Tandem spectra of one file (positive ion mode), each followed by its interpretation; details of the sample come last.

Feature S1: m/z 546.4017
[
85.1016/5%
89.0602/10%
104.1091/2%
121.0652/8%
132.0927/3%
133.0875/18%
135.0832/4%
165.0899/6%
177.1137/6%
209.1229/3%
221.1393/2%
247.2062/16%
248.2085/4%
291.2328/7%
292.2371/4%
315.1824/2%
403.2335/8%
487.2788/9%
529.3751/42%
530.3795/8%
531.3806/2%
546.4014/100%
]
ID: C29H56NO8+; most likely C29H52O8 as [M+NH4]+. No structure assigned. tR 300 s.
Ranked candidates for C29H52O8 [M+NH4]+: CCCCCCCCCc1ccc(OCCOCCOCCOCCOCCOCCOCCO)cc1: 0.45; CCCCCCC(C)(C)c1ccc(OCCOCCOCCOCCOCCOCCOCCO)cc1: 0.15; CCCCCCCCCc1ccccc1OCCOCCOCCOCCOCCOCCOCCO: 0.10; CCC(C)CCC(CC)c1ccc(OCCOCCOCCOCCOCCOCCOCCO)cc1: 0.04; other: 0.26
Fragment ions: 546.4014: precursor; 529.3751: C29H53O8+ (loss of NH3); 403.2335: C20H35O8+ (loss of C9H21N); 315.1824: C16H27O6+; 291.2328: C19H31O2+; 247.2062: C17H27O+; 121.0652: C8H9O+; 85.1016: C6H13+

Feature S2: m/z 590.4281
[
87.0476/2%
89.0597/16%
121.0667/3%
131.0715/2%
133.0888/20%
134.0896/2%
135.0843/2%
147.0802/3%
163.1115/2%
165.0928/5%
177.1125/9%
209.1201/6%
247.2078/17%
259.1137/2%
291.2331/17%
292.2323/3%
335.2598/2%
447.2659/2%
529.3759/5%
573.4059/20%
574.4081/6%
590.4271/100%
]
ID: Ion formula C31H60NO9+; adduct and structure open. tR 300 s.
Fragment ions: 590.4271: precursor; 573.4059: C31H57O9+ (loss of NH3); 529.3759: C29H53O8+ (loss of C2H7NO); 447.2659: C22H39O9+ (loss of C9H21N); 291.2331: C19H31O2+; 259.1137: C19H15O+; 247.2078: C17H27O+; 209.1201: C12H17O3+; 165.0928: C10H13O2+; 131.0715: C6H11O3+; 121.0667: C8H9O+

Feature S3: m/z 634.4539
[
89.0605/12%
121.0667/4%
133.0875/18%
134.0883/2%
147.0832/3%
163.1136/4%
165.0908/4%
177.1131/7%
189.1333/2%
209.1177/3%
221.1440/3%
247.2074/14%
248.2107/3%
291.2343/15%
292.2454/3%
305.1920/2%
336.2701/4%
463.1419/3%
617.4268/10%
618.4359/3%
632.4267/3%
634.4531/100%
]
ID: Ion formula C33H64NO10+; adduct and structure open. Likely class: Phenol ethers. tR 301 s.
Fragment ions: 634.4531: precursor; 617.4268: C33H61O10+ (loss of NH3); 336.2701: C24H34N+; 305.1920: C22H25O+; 291.2343: C19H31O2+; 247.2074: C17H27O+; 221.1440: C13H19NO2+•; 209.1177: C12H17O3+; 177.1131: C8H17O4+; 163.1136: C11H15O+; 133.0875: C6H13O3+; 121.0667: C8H9O+; 89.0605: C4H9O2+

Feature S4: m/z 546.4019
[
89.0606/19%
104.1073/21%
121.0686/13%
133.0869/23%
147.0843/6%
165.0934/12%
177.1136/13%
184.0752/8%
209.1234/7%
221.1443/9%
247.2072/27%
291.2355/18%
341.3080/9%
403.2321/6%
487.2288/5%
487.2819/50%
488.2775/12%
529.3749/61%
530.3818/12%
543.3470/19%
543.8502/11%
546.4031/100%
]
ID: Ion formula C29H56NO8+; adduct and structure open. tR 302 s.
Fragment ions: 546.4031: precursor; 529.3749: C29H53O8+ (loss of NH3); 341.3080: C21H41O3+; 291.2355: C19H31O2+; 247.2072: C17H27O+; 221.1443: C13H19NO2+•; 184.0752: C9H12O4+•; 165.0934: C10H13O2+

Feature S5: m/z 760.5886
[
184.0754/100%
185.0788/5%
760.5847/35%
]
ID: PC 34:1, C42H82NO8P, [M+H]+; phosphatidylcholine by its class-specific fragments. tR 303 s.
Fragment ions: 760.5847: precursor; 184.0754: C5H15NO4P+

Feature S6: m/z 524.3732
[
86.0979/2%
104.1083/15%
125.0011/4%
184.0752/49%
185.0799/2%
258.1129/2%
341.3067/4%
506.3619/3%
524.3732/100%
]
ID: Lipid: LPC 18:0 (C26H54NO7P, [M+H]+). tR 304 s.
Fragment ions: 524.3732: precursor; 506.3619: C26H53NO6P+ (loss of H2O); 341.3067: C21H41O3+ (loss of C5H14NO4P); 184.0752: C5H15NO4P+; 125.0011: C2H6O4P+; 104.1083: C5H14NO+

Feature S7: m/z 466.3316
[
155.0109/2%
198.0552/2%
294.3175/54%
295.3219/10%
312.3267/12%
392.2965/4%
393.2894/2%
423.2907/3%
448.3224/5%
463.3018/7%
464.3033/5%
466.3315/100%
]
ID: C23H49NO6P+; most likely C23H48NO6P as [M+H]+. No structure assigned. tR 313 s.
Ranked candidates for C23H48NO6P [M+H]+: CCCCCCCCC=CCCCCCCCCNCCOP(=O)(O)OCC(O)CO (in silico): 0.09; other: 0.91
Fragment ions: 466.3315: precursor; 448.3224: C23H47NO5P+ (loss of H2O); 423.2907: C21H44O6P+ (loss of C2H5N); 392.2965: C20H43NO4P+ (loss of C3H6O2); 312.3267: C20H42NO+ (loss of C3H7O5P); 294.3175: C20H40N+ (loss of C3H9O6P)

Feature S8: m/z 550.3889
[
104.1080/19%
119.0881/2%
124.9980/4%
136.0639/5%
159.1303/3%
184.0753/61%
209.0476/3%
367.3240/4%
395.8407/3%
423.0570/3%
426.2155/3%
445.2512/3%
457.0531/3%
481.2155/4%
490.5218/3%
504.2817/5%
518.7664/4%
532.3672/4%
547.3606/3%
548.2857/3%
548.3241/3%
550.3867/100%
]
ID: Fragments are those of a lysophosphatidylcholine. Mass fits LPC 20:1, C28H56NO7P, as [M+H]+. Double-bond position and branching are not determined. tR 313 s.
Fragment ions: 550.3867: precursor; 367.3240: C23H43O3+ (loss of C5H14NO4P); 184.0753: C5H15NO4P+; 104.1080: C5H14NO+

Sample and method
Organism or sample type: Mus musculus
Instrument: maXis
This injection: treatment: poly I:C, Streptococcus; material: brain
Dataset: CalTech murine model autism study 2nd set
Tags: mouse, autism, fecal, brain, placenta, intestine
